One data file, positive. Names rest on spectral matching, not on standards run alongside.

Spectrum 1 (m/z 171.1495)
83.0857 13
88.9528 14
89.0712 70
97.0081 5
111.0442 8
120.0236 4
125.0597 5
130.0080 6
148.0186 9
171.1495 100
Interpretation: C9H19N2O+; most likely C9H18N2O as [M+H]+. No structure assigned. Observed at 0.8 min.
Annotated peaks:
- m/z 83.0857 C6H11+ loss of C3H8N2O
- m/z 89.0712 C3H9N2O+ loss of C6H10
- m/z 171.1495 precursor

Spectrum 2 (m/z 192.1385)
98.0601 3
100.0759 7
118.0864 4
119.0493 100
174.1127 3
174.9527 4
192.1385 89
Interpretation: Ion formula C12H18NO+; adduct and structure open. Class: Benzene and substituted derivatives. Observed at 0.8 min.
Annotated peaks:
- m/z 100.0759 C5H10NO+ loss of C7H8
- m/z 119.0493 C8H7O+ loss of C4H11N
- m/z 192.1385 precursor

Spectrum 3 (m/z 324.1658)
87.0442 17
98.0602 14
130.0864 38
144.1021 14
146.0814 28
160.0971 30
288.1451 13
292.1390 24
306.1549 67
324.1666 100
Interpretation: Ion formula C13H26NO8+; adduct and structure open. Observed at 0.9 min.
Annotated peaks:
- m/z 87.0442 C4H7O2+
- m/z 98.0602 C5H8NO+
- m/z 130.0864 C6H12NO2+
- m/z 144.1021 C7H14NO2+
- m/z 146.0814 C6H12NO3+
- m/z 160.0971 C7H14NO3+
- m/z 288.1451 C13H22NO6+ loss of 2 H2O
- m/z 292.1390 C12H22NO7+ loss of CH4O
- m/z 306.1549 C13H24NO7+ loss of H2O
- m/z 324.1666 precursor

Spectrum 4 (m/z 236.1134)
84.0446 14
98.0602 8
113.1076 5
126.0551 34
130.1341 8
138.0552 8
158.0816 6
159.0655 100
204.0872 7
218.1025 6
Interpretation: C9H18NO6+; most likely C9H17NO6 as [M+H]+. No structure assigned. Observed at 0.9 min.
Annotated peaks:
- m/z 84.0446 C4H6NO+
- m/z 98.0602 C5H8NO+
- m/z 126.0551 C6H8NO2+
- m/z 138.0552 C7H8NO2+ loss of C2H10O4
- m/z 158.0816 C7H12NO3+ loss of C2H6O3
- m/z 159.0655 C7H11O4+ loss of C2H7NO2
- m/z 204.0872 C8H14NO5+ loss of CH4O
- m/z 218.1025 C9H16NO5+ loss of H2O

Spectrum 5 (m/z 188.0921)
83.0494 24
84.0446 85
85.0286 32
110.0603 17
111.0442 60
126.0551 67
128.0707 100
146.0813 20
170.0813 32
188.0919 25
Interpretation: Ion formula C8H14NO4+; adduct and structure open. Class: Organooxygen compounds. Observed at 1.0 min.
Annotated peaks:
- m/z 83.0494 C5H7O+
- m/z 84.0446 C4H6NO+
- m/z 85.0286 C4H5O2+
- m/z 110.0603 C6H8NO+ loss of C2H6O3
- m/z 111.0442 C6H7O2+ loss of C2H7NO2
- m/z 126.0551 C6H8NO2+ loss of C2H6O2
- m/z 128.0707 C6H10NO2+ loss of C2H4O2
- m/z 146.0813 C6H12NO3+ loss of C2H2O
- m/z 170.0813 C8H12NO3+ loss of H2O
- m/z 188.0919 precursor

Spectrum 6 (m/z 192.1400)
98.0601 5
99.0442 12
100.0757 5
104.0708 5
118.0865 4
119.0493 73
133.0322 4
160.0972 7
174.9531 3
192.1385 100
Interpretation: Ion formula C12H18NO+; adduct and structure open. Class: Benzene and substituted derivatives. Observed at 1.0 min.
Annotated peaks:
- m/z 98.0601 C5H8NO+ loss of C7H10
- m/z 100.0757 C5H10NO+ loss of C7H8
- m/z 119.0493 C8H7O+ loss of C4H11N
- m/z 192.1385 precursor

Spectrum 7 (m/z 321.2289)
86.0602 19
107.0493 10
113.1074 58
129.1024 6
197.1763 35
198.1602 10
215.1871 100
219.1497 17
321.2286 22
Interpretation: C17H29N4O2+; most likely C17H28N4O2 as [M+H]+. No structure assigned. Observed at 1.0 min.
Annotated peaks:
- m/z 86.0602 C4H8NO+
- m/z 107.0493 C7H7O+
- m/z 113.1074 C6H13N2+
- m/z 129.1024 C6H13N2O+
- m/z 197.1763 C10H21N4+
- m/z 198.1602 C10H20N3O+
- m/z 215.1871 C10H23N4O+
- m/z 219.1497 C13H19N2O+
- m/z 321.2286 precursor

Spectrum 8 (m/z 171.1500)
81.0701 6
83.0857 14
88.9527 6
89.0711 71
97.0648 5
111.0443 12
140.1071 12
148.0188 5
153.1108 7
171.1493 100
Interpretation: C9H19N2O+; most likely C9H18N2O as [M+H]+. No structure assigned. Observed at 1.0 min.
Annotated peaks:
- m/z 81.0701 C6H9+ loss of C3H10N2O
- m/z 83.0857 C6H11+ loss of C3H8N2O
- m/z 89.0711 C3H9N2O+ loss of C6H10
- m/z 97.0648 C6H9O+ loss of C3H10N2
- m/z 140.1071 C8H14NO+ loss of CH5N
- m/z 171.1493 precursor

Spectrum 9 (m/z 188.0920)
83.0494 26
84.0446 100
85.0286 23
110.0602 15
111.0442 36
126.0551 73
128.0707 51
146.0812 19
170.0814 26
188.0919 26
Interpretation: Ion formula C8H14NO4+; adduct and structure open. Class: Organooxygen compounds. Observed at 1.1 min.
Annotated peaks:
- m/z 83.0494 C5H7O+
- m/z 84.0446 C4H6NO+
- m/z 85.0286 C4H5O2+
- m/z 110.0602 C6H8NO+ loss of C2H6O3
- m/z 111.0442 C6H7O2+ loss of C2H7NO2
- m/z 126.0551 C6H8NO2+ loss of C2H6O2
- m/z 128.0707 C6H10NO2+ loss of C2H4O2
- m/z 146.0812 C6H12NO3+ loss of C2H2O
- m/z 170.0814 C8H12NO3+ loss of H2O
- m/z 188.0919 precursor

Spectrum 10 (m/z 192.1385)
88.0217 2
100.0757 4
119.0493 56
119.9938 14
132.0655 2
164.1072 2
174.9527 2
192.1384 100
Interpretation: Ion formula C12H18NO+; adduct and structure open. Class: Benzene and substituted derivatives. Observed at 1.1 min.
Annotated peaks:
- m/z 100.0757 C5H10NO+ loss of C7H8
- m/z 119.0493 C8H7O+ loss of C4H11N
- m/z 192.1384 precursor

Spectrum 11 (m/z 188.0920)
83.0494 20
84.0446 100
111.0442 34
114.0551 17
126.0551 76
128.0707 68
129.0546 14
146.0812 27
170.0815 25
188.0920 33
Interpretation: Ion formula C8H14NO4+; adduct and structure open. Class: Organooxygen compounds. Observed at 1.1 min.
Annotated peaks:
- m/z 83.0494 C5H7O+
- m/z 84.0446 C4H6NO+
- m/z 111.0442 C6H7O2+ loss of C2H7NO2
- m/z 114.0551 C5H8NO2+ loss of C3H6O2
- m/z 126.0551 C6H8NO2+ loss of C2H6O2
- m/z 128.0707 C6H10NO2+ loss of C2H4O2
- m/z 129.0546 C6H9O3+ loss of C2H5NO
- m/z 146.0812 C6H12NO3+ loss of C2H2O
- m/z 170.0815 C8H12NO3+ loss of H2O
- m/z 188.0920 precursor

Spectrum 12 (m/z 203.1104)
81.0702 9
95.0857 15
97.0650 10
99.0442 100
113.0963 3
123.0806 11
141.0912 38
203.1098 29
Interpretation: Ion formula probably C10H19O2S+. Observed at 1.2 min.
Annotated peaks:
- m/z 81.0702 C6H9+
- m/z 95.0857 C7H11+
- m/z 97.0650 C6H9O+
- m/z 99.0442 C5H7O2+
- m/z 123.0806 C8H11O+ loss of C2H8OS
- m/z 141.0912 C8H13O2+ loss of C2H6S
- m/z 203.1098 precursor

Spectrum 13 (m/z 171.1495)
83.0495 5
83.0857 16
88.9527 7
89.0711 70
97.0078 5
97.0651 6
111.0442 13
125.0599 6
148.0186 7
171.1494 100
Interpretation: C9H19N2O+; most likely C9H18N2O as [M+H]+. No structure assigned. Observed at 1.3 min.
Annotated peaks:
- m/z 83.0495 C5H7O+ loss of C4H12N2
- m/z 83.0857 C6H11+ loss of C3H8N2O
- m/z 89.0711 C3H9N2O+ loss of C6H10
- m/z 97.0651 C6H9O+ loss of C3H10N2
- m/z 171.1494 precursor

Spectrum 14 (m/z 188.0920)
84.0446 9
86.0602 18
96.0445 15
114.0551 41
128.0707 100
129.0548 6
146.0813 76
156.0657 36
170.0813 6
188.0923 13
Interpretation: Ion formula C8H14NO4+; adduct and structure open. Class: Organooxygen compounds. Observed at 1.3 min.
Annotated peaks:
- m/z 84.0446 C4H6NO+
- m/z 86.0602 C4H8NO+
- m/z 96.0445 C5H6NO+ loss of C3H8O3
- m/z 114.0551 C5H8NO2+ loss of C3H6O2
- m/z 128.0707 C6H10NO2+ loss of C2H4O2
- m/z 129.0548 C6H9O3+ loss of C2H5NO
- m/z 146.0813 C6H12NO3+ loss of C2H2O
- m/z 156.0657 C7H10NO3+ loss of CH4O
- m/z 170.0813 C8H12NO3+ loss of H2O
- m/z 188.0923 precursor

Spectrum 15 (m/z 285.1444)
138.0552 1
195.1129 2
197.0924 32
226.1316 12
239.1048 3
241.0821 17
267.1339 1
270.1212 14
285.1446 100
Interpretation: [M+H]+, C13H20N2O5, CC=CNC1=C(OC)C(=NCC(=O)O)CC(O)(CO)C1, Palythene [level 2] Ambiguous: CCC=NC1=C(OC)C(=NCC(=O)O)CC(O)(CO)C1 fits too. Compound class: Organic acids and derivatives / Carboxylic acids and derivatives. Observed at 1.4 min.
Annotated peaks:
- m/z 138.0552 C7H8NO2+
- m/z 195.1129 C10H15N2O2+ loss of C3H6O3
- m/z 197.0924 C9H13N2O3+ loss of C4H8O2
- m/z 226.1316 C11H18N2O3+•
- m/z 241.0821 C10H13N2O5+ loss of C3H8
- m/z 267.1339 C13H19N2O4+ loss of H2O
- m/z 270.1212 C12H18N2O5+•
- m/z 285.1446 precursor

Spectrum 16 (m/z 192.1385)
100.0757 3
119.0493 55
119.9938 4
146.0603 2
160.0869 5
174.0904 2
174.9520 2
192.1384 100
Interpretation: Ion formula C12H18NO+; adduct and structure open. Class: Benzene and substituted derivatives. Observed at 1.4 min.
Annotated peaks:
- m/z 100.0757 C5H10NO+ loss of C7H8
- m/z 119.0493 C8H7O+ loss of C4H11N
- m/z 192.1384 precursor

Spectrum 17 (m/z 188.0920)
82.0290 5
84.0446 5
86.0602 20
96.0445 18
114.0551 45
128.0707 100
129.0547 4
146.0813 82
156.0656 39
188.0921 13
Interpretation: Ion formula C8H14NO4+; adduct and structure open. Class: Organooxygen compounds. Observed at 1.4 min.
Annotated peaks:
- m/z 82.0290 C4H4NO+
- m/z 84.0446 C4H6NO+
- m/z 86.0602 C4H8NO+
- m/z 96.0445 C5H6NO+ loss of C3H8O3
- m/z 114.0551 C5H8NO2+ loss of C3H6O2
- m/z 128.0707 C6H10NO2+ loss of C2H4O2
- m/z 129.0547 C6H9O3+ loss of C2H5NO
- m/z 146.0813 C6H12NO3+ loss of C2H2O
- m/z 156.0656 C7H10NO3+ loss of CH4O
- m/z 188.0921 precursor

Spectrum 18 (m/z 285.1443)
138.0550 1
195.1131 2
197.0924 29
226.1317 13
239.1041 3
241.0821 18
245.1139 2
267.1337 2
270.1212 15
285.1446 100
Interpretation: Putatively Palythene (C13H20N2O5, [M+H]+): CC=CNC1=C(OC)C(=NCC(=O)O)CC(O)(CO)C1 The spectrum does not separate it from CCC=NC1=C(OC)C(=NCC(=O)O)CC(O)(CO)C1. Belongs to Organic acids and derivatives > Carboxylic acids and derivatives. Observed at 1.5 min.
Annotated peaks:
- m/z 138.0550 C7H8NO2+
- m/z 195.1131 C10H15N2O2+ loss of C3H6O3
- m/z 197.0924 C9H13N2O3+ loss of C4H8O2
- m/z 226.1317 C11H18N2O3+•
- m/z 241.0821 C10H13N2O5+ loss of C3H8
- m/z 267.1337 C13H19N2O4+ loss of H2O
- m/z 270.1212 C12H18N2O5+•
- m/z 285.1446 precursor

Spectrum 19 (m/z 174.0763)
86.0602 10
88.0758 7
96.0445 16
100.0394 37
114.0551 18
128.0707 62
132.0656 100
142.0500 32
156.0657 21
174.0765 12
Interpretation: Ion formula C7H12NO4+; adduct and structure open. Class: Carboxylic acids and derivatives. Observed at 1.5 min.
Annotated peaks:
- m/z 86.0602 C4H8NO+ loss of C3H4O3
- m/z 88.0758 C4H10NO+ loss of C3H2O3
- m/z 96.0445 C5H6NO+ loss of C2H6O3
- m/z 100.0394 C4H6NO2+ loss of C3H6O2
- m/z 114.0551 C5H8NO2+ loss of C2H4O2
- m/z 128.0707 C6H10NO2+ loss of CH2O2
- m/z 132.0656 C5H10NO3+ loss of C2H2O
- m/z 142.0500 C6H8NO3+ loss of CH4O
- m/z 156.0657 C7H10NO3+ loss of H2O
- m/z 174.0765 precursor

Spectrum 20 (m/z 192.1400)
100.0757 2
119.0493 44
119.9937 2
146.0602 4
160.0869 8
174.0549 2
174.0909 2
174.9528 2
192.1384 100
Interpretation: Ion formula C12H18NO+; adduct and structure open. Class: Benzene and substituted derivatives. Observed at 1.5 min.
Annotated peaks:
- m/z 100.0757 C5H10NO+ loss of C7H8
- m/z 119.0493 C8H7O+ loss of C4H11N
- m/z 192.1384 precursor

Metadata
Source given for the study: environmental samples
Instrument: Q Exactive
Study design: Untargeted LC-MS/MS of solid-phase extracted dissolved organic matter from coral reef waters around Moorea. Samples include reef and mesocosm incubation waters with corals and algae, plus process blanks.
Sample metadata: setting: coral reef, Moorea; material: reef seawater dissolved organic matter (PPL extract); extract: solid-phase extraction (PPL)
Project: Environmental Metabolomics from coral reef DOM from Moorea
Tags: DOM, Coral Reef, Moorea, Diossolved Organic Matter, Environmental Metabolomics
